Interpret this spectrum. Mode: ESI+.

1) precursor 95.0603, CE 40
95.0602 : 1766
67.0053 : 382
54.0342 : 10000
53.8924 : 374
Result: Composition C5H7N2+; not identified further. (p = 0.99). RT 7.6 min.
Assigned peaks: 95.0602 C5H7N2+ precursor | 54.0342 C3H4N+ loss of C2H3N

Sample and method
Sample origin: Homo sapiens
MS platform: Thermo Q Exactive Plus Orbitrap
Clinical group: glioblastoma
Material: peripheral blood myeloid cells
Sample metadata: treatment: PBMC; chromatography: HILIC; Water''s Xbridge amide (100 x 3mm, 3.5 um)
Title: Title: Myeloid cell-derived creatine in the hypoxic niche promotes glioblastoma growth
